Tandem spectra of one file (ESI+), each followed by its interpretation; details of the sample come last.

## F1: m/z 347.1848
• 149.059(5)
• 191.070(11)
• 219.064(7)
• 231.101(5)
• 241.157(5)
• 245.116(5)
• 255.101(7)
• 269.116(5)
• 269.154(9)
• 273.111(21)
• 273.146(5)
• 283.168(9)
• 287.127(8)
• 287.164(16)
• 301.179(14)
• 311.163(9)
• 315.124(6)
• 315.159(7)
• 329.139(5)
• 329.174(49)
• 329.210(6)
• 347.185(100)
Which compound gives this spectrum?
The ion is C20H27O5+. Confidence 0.99. Observed at 452 s.
Peak assignments: 347.185 = precursor | 329.174 = C20H25O4+ (loss of H2O) | 311.163 = C20H23O3+ (loss of 2 H2O) | 301.179 = C19H25O3+ (loss of CH2O2) | 287.164 = C18H23O3+ (loss of C2H4O2) | 287.127 = C17H19O4+ (loss of C3H8O) | 283.168 = C19H23O2+ (loss of CH2O2 + H2O) | 273.146 = C17H21O3+ (loss of C3H6O2) | 273.111 = C16H17O4+ (loss of C4H10O) | 269.116 = C17H17O3+ (loss of C3H10O2) | 245.116 = C15H17O3+ (loss of C5H10O2) | 241.157 = C17H21O+ (loss of C3H6O4) | 231.101 = C14H15O3+ (loss of C6H12O2) | 219.064 = C12H11O4+ (loss of C8H16O) | 191.070 = C11H11O3+ (loss of C9H16O2) | 149.059 = C9H9O2+ (loss of C11H18O3)

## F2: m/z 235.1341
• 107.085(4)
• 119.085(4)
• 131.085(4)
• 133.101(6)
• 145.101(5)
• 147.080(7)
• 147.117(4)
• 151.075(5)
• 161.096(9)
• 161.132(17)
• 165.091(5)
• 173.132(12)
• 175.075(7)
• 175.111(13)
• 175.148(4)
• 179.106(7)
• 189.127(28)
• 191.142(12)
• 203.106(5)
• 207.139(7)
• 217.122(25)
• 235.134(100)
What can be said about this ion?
The ion is C14H19O3+. Confidence 0.92. Observed at 467 s.
Peak assignments: 235.134 = precursor | 217.122 = C14H17O2+ (loss of H2O) | 203.106 = C13H15O2+ (loss of CH4O) | 191.142 = C13H19O+ (loss of CO2) | 189.127 = C13H17O+ (loss of CH2O2) | 179.106 = C11H15O2+ (loss of C3H4O) | 175.111 = C12H15O+ (loss of C2H4O2) | 175.075 = C11H11O2+ (loss of C3H8O) | 173.132 = C13H17+ (loss of CH2O3) | 165.091 = C10H13O2+ (loss of C4H6O) | 161.132 = C12H17+ (loss of C2H2O3) | 161.096 = C11H13O+ (loss of C3H6O2) | 151.075 = C9H11O2+ (loss of C5H8O) | 147.117 = C11H15+ (loss of C3H4O3) | 147.080 = C10H11O+ (loss of C4H8O2) | 145.101 = C11H13+ (loss of C3H6O3) | 133.101 = C10H13+ (loss of C4H6O3) | 131.085 = C10H11+ (loss of C4H8O3) | 119.085 = C9H11+ (loss of C5H8O3) | 107.085 = C8H11+ (loss of C6H8O3)

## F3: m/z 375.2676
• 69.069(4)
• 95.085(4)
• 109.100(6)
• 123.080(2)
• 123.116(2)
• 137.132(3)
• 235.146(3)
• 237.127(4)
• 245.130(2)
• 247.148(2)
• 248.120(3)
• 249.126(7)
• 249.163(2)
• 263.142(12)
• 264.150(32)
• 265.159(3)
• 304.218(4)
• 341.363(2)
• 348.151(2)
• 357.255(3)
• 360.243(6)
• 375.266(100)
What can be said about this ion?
Best ion formula, uncertain: C27H35O+. Confidence 0.65. Observed at 688 s.
Peak assignments: 375.266 = precursor | 360.243 = C26H32O+• | 357.255 = C27H33+ (loss of H2O) | 304.218 = C23H28+• | 264.150 = C19H20O+• | 263.142 = C19H19O+ (loss of C8H16) | 249.163 = C19H21+ (loss of C8H14O) | 249.126 = C18H17O+ (loss of C9H18) | 247.148 = C19H19+ (loss of C8H16O) | 237.127 = C17H17O+ (loss of C10H18) | 137.132 = C10H17+ | 123.116 = C9H15+ | 123.080 = C8H11O+ | 109.100 = C8H13+ | 95.085 = C7H11+ | 69.069 = C5H9+

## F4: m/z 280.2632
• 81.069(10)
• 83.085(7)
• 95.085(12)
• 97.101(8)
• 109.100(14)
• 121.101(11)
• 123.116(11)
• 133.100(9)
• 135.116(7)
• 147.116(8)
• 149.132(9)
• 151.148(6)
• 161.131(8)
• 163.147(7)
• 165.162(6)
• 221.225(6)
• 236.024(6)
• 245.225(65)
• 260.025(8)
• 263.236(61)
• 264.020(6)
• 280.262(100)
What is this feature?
The ion is C18H34NO+. Confidence 1.00. Observed at 627 s.
Peak assignments: 280.262 = precursor | 263.236 = C18H31O+ (loss of NH3) | 245.225 = C18H29+ (loss of H2O + NH3) | 221.225 = C16H29+ (loss of C2H5NO) | 165.162 = C12H21+ (loss of C6H13NO) | 163.147 = C12H19+ (loss of C6H15NO) | 151.148 = C11H19+ (loss of C7H15NO) | 149.132 = C11H17+ (loss of C7H17NO) | 147.116 = C11H15+ (loss of C7H19NO) | 135.116 = C10H15+ (loss of C8H19NO) | 133.100 = C10H13+ (loss of C8H21NO) | 123.116 = C9H15+ (loss of C9H19NO) | 121.101 = C9H13+ (loss of C9H21NO) | 109.100 = C8H13+ (loss of C10H21NO) | 97.101 = C7H13+ (loss of C11H21NO) | 95.085 = C7H11+ (loss of C11H23NO) | 83.085 = C6H11+ (loss of C12H23NO) | 81.069 = C6H9+ (loss of C12H25NO)

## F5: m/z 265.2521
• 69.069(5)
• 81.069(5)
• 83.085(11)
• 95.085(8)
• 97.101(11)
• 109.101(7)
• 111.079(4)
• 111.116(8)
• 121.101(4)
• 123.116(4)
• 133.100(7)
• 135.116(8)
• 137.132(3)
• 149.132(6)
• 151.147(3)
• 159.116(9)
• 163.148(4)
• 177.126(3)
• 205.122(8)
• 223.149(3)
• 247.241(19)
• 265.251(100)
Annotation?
The ion is C18H33O+. Class: Fatty Acyls. Confidence 0.99. Observed at 640 s.
Peak assignments: 265.251 = precursor | 247.241 = C18H31+ (loss of H2O) | 163.148 = C12H19+ (loss of C6H14O) | 151.147 = C11H19+ (loss of C7H14O) | 149.132 = C11H17+ (loss of C7H16O) | 137.132 = C10H17+ (loss of C8H16O) | 135.116 = C10H15+ (loss of C8H18O) | 133.100 = C10H13+ (loss of C8H20O) | 123.116 = C9H15+ (loss of C9H18O) | 121.101 = C9H13+ (loss of C9H20O) | 111.116 = C8H15+ (loss of C10H18O) | 111.079 = C7H11O+ (loss of C11H22) | 109.101 = C8H13+ (loss of C10H20O) | 97.101 = C7H13+ (loss of C11H20O) | 95.085 = C7H11+ (loss of C11H22O) | 83.085 = C6H11+ (loss of C12H22O) | 81.069 = C6H9+ (loss of C12H24O) | 69.069 = C5H9+ (loss of C13H24O)

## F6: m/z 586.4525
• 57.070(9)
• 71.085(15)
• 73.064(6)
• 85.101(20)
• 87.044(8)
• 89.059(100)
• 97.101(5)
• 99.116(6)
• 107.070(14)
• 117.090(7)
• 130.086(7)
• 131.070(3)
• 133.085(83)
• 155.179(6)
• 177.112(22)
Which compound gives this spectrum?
The ion is C29H64NO10+. Class: Organooxygen compounds. Confidence 1.00. Observed at 592 s.
Peak assignments: 177.112 = C8H17O4+ | 155.179 = C11H23+ | 133.085 = C6H13O3+ | 117.090 = C6H13O2+ | 107.070 = C4H11O3+ | 99.116 = C7H15+ | 97.101 = C7H13+ | 89.059 = C4H9O2+ | 87.044 = C4H7O2+ | 85.101 = C6H13+ | 73.064 = C4H9O+ | 71.085 = C5H11+ | 57.070 = C4H9+

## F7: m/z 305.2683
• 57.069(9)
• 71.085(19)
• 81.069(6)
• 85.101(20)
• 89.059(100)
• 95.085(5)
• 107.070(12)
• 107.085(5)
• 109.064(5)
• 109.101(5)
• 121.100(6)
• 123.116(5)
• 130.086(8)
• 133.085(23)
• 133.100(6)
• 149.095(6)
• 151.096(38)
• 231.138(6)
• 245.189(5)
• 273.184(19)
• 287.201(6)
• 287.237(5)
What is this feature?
Likely formula C17H36O4 ([M+H]+, ion C17H37O4+). Class: Organooxygen compounds. Confidence 0.98. Observed at 597 s.
Peak assignments: 151.096 = C6H15O4+ (loss of C11H22) | 133.100 = C10H13+ (loss of C7H24O4) | 123.116 = C9H15+ (loss of C8H22O4) | 121.100 = C9H13+ (loss of C8H24O4) | 109.101 = C8H13+ (loss of C9H24O4) | 109.064 = C7H9O+ (loss of C10H28O3) | 107.085 = C8H11+ (loss of C9H26O4) | 107.070 = C4H11O3+ (loss of C13H26O) | 95.085 = C7H11+ | 85.101 = C6H13+ | 81.069 = C6H9+ | 71.085 = C5H11+ | 57.069 = C4H9+
Chance of each structure for C17H36O4 [M+H]+: 2-[2-(2-undecoxyethoxy)ethoxy]ethanol, CCCCCCCCCCCOCCOCCOCCO, p=44% | not listed, p=56%

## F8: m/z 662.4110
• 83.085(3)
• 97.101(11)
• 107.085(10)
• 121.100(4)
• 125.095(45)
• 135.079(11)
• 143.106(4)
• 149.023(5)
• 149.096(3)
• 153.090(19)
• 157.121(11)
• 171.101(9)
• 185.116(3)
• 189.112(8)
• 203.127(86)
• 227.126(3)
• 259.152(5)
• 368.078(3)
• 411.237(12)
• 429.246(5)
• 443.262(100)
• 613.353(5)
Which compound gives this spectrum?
Likely formula C33H56O12 ([M+NH4]+, ion C33H60NO12+). Confidence 0.98. Observed at 622 s.
Peak assignments: 613.353 = C32H53O11+ (loss of CH7NO) | 443.262 = C23H39O8+ | 429.246 = C22H37O8+ | 259.152 = C13H23O5+ | 203.127 = C10H19O4+ | 189.112 = C9H17O4+ | 171.101 = C9H15O3+ | 157.121 = C9H17O2+ | 153.090 = C9H13O2+ | 149.023 = C8H5O3+ | 135.079 = C9H11O+ | 125.095 = C8H13O+ | 107.085 = C8H11+ | 97.101 = C7H13+
Chance of each structure for C33H56O12 [M+NH4]+: COC(=O)CCCCCCCC(=O)OCC(COC(=O)CCCCCCCC(=O)OC)OC(=O)CCCCCCCC(=O)OC (in silico), p=17% | not listed, p=83%

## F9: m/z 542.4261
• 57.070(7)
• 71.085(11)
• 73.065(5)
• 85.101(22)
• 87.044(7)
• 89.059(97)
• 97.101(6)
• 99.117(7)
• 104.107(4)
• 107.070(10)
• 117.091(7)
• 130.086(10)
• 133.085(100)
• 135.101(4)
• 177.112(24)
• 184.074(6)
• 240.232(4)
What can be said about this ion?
The ion is C27H60NO9+. Class: Organooxygen compounds. Confidence 1.00. Observed at 594 s.
Peak assignments: 177.112 = C8H17O4+ | 133.085 = C6H13O3+ | 117.091 = C6H13O2+ | 107.070 = C4H11O3+ | 99.117 = C7H15+ | 97.101 = C7H13+ | 89.059 = C4H9O2+ | 87.044 = C4H7O2+ | 85.101 = C6H13+ | 73.065 = C4H9O+ | 71.085 = C5H11+ | 57.070 = C4H9+

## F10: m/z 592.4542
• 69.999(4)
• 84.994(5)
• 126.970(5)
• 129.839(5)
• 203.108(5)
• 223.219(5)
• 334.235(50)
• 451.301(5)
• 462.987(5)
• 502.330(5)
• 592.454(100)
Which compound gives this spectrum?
Unassigned. Observed at 738 s.

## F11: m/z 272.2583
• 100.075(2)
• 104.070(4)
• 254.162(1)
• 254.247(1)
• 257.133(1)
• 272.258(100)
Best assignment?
Likely formula C16H33NO2 ([M+H]+, ion C16H34NO2+). Confidence 0.83. Observed at 480 s.
Peak assignments: 272.258 = precursor | 254.247 = C16H32NO+ (loss of H2O) | 104.070 = C4H10NO2+ (loss of C12H24) | 100.075 = C5H10NO+ (loss of C11H24O)
Chance of each structure for C16H33NO2 [M+H]+: 2-(Dodecyldimethylammonio)acetate, CCCCCCCCCCCC[N+](C)(C)CC(=O)[O-], p=38% | not listed, p=62%

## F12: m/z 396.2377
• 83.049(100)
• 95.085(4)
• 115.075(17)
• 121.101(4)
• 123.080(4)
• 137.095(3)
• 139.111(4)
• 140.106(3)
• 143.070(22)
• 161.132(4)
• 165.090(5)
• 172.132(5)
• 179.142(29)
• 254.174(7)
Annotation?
Best ion formula, uncertain: C21H34NO6+. Confidence 0.53. Observed at 474 s.
Peak assignments: 254.174 = C14H24NO3+ (loss of C7H10O3) | 179.142 = C12H19O+ | 172.132 = C9H18NO2+ | 165.090 = C10H13O2+ | 143.070 = C7H11O3+ | 139.111 = C9H15O+ | 123.080 = C8H11O+ | 121.101 = C9H13+ | 115.075 = C6H11O2+ | 95.085 = C7H11+ | 83.049 = C5H7O+

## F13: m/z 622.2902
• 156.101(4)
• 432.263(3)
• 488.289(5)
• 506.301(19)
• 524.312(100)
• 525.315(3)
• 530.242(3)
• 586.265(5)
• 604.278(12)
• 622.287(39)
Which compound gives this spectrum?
Level 4: C36H42F2NO4P | [M+H]+. Observed at 562 s.
Peak assignments: 622.287 = precursor | 604.278 = C36H41F2NO3P+ (loss of H2O)

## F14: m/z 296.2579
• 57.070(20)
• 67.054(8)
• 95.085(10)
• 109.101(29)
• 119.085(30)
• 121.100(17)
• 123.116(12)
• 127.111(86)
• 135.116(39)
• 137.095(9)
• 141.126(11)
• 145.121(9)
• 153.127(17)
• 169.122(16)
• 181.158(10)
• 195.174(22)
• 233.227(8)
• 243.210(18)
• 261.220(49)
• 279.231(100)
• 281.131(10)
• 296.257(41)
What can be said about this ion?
The ion is C18H34NO2+. Confidence 0.98. Observed at 562 s.
Peak assignments: 296.257 = precursor | 279.231 = C18H31O2+ (loss of NH3) | 261.220 = C18H29O+ (loss of H2O + NH3) | 243.210 = C18H27+ (loss of 2 H2O + NH3) | 195.174 = C13H23O+ (loss of C5H11NO) | 181.158 = C12H21O+ (loss of C6H13NO) | 169.122 = C10H17O2+ (loss of C8H17N) | 153.127 = C10H17O+ (loss of C8H17NO) | 145.121 = C8H17O2+ (loss of C10H17N) | 141.126 = C9H17O+ (loss of C9H17NO) | 137.095 = C9H13O+ (loss of C9H21NO) | 135.116 = C10H15+ (loss of C8H19NO2) | 127.111 = C8H15O+ (loss of C10H19NO) | 123.116 = C9H15+ (loss of C9H19NO2) | 121.100 = C9H13+ (loss of C9H21NO2) | 119.085 = C9H11+ (loss of C9H23NO2) | 109.101 = C8H13+ (loss of C10H21NO2) | 95.085 = C7H11+ | 67.054 = C5H7+ | 57.070 = C4H9+

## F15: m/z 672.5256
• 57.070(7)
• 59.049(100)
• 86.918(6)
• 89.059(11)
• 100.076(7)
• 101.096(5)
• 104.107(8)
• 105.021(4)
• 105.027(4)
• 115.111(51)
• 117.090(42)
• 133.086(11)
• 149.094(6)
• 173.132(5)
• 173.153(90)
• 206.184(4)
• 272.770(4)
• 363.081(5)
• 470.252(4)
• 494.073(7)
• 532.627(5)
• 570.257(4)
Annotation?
Likely formula C34H70O11 ([M+NH4]+, ion C34H74NO11+). Class: Organooxygen compounds. Confidence 0.95. Observed at 624 s.
Peak assignments: 173.153 = C10H21O2+ | 173.132 = C13H17+ | 133.086 = C6H13O3+ | 117.090 = C6H13O2+ | 115.111 = C7H15O+ | 101.096 = C6H13O+ | 89.059 = C4H9O2+ | 59.049 = C3H7O+ | 57.070 = C4H9+
Chance of each structure for C34H70O11 [M+NH4]+: CCCCOC(C)COC(C)COC(C)COC(C)COC(C)COC(C)COC(C)COC(C)COC(C)COC(C)CO, p=20% | CCCCOCC(C)OCC(C)OCC(C)OCC(C)OCC(C)OCC(C)OCC(C)OCC(C)OCC(C)OCC(C)O (in silico), p=18% | not listed, p=62%

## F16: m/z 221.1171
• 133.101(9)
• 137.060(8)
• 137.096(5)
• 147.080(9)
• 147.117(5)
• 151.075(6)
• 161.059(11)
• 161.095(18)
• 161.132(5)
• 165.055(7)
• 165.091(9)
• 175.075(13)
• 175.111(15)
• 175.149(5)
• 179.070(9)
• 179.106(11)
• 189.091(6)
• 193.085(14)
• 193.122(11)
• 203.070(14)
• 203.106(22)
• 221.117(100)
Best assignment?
The ion is C13H17O3+. Confidence 1.00. Observed at 885 s.
Peak assignments: 221.117 = precursor | 203.106 = C13H15O2+ (loss of H2O) | 193.122 = C12H17O2+ (loss of CO) | 193.085 = C11H13O3+ (loss of C2H4) | 179.106 = C11H15O2+ (loss of C2H2O) | 175.111 = C12H15O+ (loss of CH2O2) | 175.075 = C11H11O2+ (loss of C2H6O) | 161.095 = C11H13O+ (loss of C2H4O2) | 161.059 = C10H9O2+ (loss of C3H8O) | 151.075 = C9H11O2+ (loss of C4H6O) | 147.117 = C11H15+ (loss of C2H2O3) | 147.080 = C10H11O+ (loss of C3H6O2) | 137.096 = C9H13O+ (loss of C4H4O2) | 137.060 = C8H9O2+ (loss of C5H8O) | 133.101 = C10H13+ (loss of C3H4O3)

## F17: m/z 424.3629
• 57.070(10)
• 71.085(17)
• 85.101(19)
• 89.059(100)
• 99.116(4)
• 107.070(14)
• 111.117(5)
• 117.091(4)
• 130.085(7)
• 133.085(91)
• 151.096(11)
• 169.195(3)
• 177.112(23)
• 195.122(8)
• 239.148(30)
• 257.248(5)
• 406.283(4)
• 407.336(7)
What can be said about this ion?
[M+NH4]+ of C22H46O6: Laureth-5, CCCCCCCCCCCCOCCOCCOCCOCCOCCO, or an isomer much like it. Class: Organooxygen compounds. Confidence 0.92. Observed at 616 s.
Peak assignments: 407.336 = C22H47O6+ (loss of NH3) | 239.148 = C10H23O6+ (loss of C12H27N) | 195.122 = C8H19O5+ | 151.096 = C6H15O4+ | 111.117 = C8H15+ | 107.070 = C4H11O3+ | 85.101 = C6H13+ | 71.085 = C5H11+ | 57.070 = C4H9+
Chance of each structure for C22H46O6 [M+NH4]+: Laureth-5, CCCCCCCCCCCCOCCOCCOCCOCCOCCO, p=40% | not listed, p=60%

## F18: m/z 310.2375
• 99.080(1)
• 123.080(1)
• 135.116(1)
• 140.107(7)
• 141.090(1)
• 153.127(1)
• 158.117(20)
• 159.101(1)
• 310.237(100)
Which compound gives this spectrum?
The ion is C18H32NO3+. Confidence 0.99. Observed at 480 s.
Peak assignments: 310.237 = precursor | 158.117 = C8H16NO2+ (loss of C10H16O) | 141.090 = C8H13O2+ (loss of C10H19NO) | 140.107 = C8H14NO+ (loss of C10H18O2) | 123.080 = C8H11O+ (loss of C10H21NO2) | 99.080 = C6H11O+

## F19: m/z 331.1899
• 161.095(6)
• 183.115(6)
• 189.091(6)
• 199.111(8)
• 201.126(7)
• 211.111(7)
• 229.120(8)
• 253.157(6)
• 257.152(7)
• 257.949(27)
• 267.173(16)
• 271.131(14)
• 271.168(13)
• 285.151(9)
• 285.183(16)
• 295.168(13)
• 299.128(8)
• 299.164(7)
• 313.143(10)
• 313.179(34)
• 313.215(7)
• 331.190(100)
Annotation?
The ion is C20H27O4+. Confidence 1.00. Observed at 464 s.
Peak assignments: 331.190 = precursor | 313.179 = C20H25O3+ (loss of H2O) | 299.164 = C19H23O3+ (loss of CH4O) | 295.168 = C20H23O2+ (loss of 2 H2O) | 285.183 = C19H25O2+ (loss of CH2O2) | 271.168 = C18H23O2+ (loss of C2H4O2) | 271.131 = C17H19O3+ (loss of C3H8O) | 267.173 = C19H23O+ (loss of CH2O2 + H2O) | 257.152 = C17H21O2+ (loss of C3H6O2) | 253.157 = C18H21O+ (loss of C2H6O3) | 211.111 = C15H15O+ (loss of C5H12O3) | 201.126 = C14H17O+ (loss of C6H10O3) | 199.111 = C14H15O+ (loss of C6H12O3) | 189.091 = C12H13O2+ (loss of C8H14O2) | 183.115 = C14H15+ (loss of C6H12O4) | 161.095 = C11H13O+ (loss of C9H14O3)

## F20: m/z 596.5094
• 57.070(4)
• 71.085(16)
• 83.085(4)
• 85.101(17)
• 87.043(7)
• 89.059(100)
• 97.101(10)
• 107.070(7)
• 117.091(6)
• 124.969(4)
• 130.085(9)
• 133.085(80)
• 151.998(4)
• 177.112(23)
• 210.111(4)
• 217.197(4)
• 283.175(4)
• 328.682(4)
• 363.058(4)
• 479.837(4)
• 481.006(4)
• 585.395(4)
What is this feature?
Likely formula C32H66O8 ([M+NH4]+, ion C32H70NO8+). Class: Organooxygen compounds. Confidence 0.95. Observed at 710 s.
Peak assignments: 283.175 = C12H27O7+ | 117.091 = C6H13O2+ | 107.070 = C4H11O3+ | 97.101 = C7H13+ | 87.043 = C4H7O2+ | 85.101 = C6H13+ | 71.085 = C5H11+ | 57.070 = C4H9+
Chance of each structure for C32H66O8 [M+NH4]+: CCCCCCCCCCCCCCCCCCOCCOCCOCCOCCOCCOCCOCCO, p=51% | not listed, p=49%

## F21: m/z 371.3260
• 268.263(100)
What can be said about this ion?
The ion is C21H43N2O3+. Confidence 1.00. Observed at 513 s.
Peak assignments: 268.263 = C17H34NO+ (loss of C4H9NO2)

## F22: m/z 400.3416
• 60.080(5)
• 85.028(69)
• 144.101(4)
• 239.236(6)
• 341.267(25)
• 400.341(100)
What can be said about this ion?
The ion is C23H46NO4+. Class: Fatty Acyls. Confidence 1.00. Observed at 557 s.
Peak assignments: 400.341 = precursor | 341.267 = C20H37O4+ (loss of C3H9N) | 239.236 = C16H31O+ (loss of C7H15NO3) | 144.101 = C7H14NO2+ | 85.028 = C4H5O2+ | 60.080 = C3H10N+

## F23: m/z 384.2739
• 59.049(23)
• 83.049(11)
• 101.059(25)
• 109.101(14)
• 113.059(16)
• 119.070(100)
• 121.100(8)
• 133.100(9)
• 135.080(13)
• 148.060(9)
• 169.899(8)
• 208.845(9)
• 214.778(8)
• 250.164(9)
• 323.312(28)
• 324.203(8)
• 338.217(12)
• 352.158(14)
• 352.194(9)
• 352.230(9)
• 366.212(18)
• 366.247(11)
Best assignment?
The ion is C21H38NO5+. Confidence 0.94. Observed at 550 s.
Peak assignments: 250.164 = C11H24NO5+ (loss of C10H14) | 148.060 = C5H10NO4+ | 135.080 = C9H11O+ | 133.100 = C10H13+ | 121.100 = C9H13+ | 119.070 = C5H11O3+ | 113.059 = C6H9O2+ | 109.101 = C8H13+ | 101.059 = C5H9O2+ | 83.049 = C5H7O+ | 59.049 = C3H7O+

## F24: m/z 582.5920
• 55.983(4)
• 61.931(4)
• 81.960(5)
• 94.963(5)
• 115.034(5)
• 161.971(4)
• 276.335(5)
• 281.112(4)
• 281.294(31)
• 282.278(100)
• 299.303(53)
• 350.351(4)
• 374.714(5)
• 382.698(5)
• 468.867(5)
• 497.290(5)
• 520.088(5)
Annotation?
The ion is C36H76N3O2+. Another ion of the same compound would help confirm this. Confidence 0.95. Observed at 781 s.
Peak assignments: 299.303 = C18H39N2O+ | 282.278 = C18H36NO+ | 281.294 = C18H37N2+

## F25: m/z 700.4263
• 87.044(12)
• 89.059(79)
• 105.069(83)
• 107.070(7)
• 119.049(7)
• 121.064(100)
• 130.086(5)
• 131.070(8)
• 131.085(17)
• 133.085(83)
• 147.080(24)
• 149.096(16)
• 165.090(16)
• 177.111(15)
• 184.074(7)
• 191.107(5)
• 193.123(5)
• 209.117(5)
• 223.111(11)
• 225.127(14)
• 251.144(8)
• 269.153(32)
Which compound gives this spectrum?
Likely formula C36H58O12 ([M+NH4]+, ion C36H62NO12+). Confidence 0.95. Observed at 526 s.
Peak assignments: 269.153 = C18H21O2+ | 225.127 = C16H17O+ | 223.111 = C16H15O+ | 191.107 = C12H15O2+ | 177.111 = C8H17O4+ | 165.090 = C10H13O2+ | 149.096 = C10H13O+ | 147.080 = C10H11O+ | 133.085 = C6H13O3+ | 131.085 = C10H11+ | 131.070 = C6H11O3+ | 121.064 = C8H9O+ | 119.049 = C8H7O+ | 107.070 = C4H11O3+ | 105.069 = C8H9+ | 89.059 = C4H9O2+ | 87.044 = C4H7O2+

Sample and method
Source given for the study: environmental samples
Acquired on: LTQ Orbitrap Elite
Sample metadata: setting: coastal pier, diel sampling; extract: PPL solid-phase extraction; method: positive mode DDA LC-MS/MS, LTQ Orbitrap Elite; material: seawater dissolved organic matter
Data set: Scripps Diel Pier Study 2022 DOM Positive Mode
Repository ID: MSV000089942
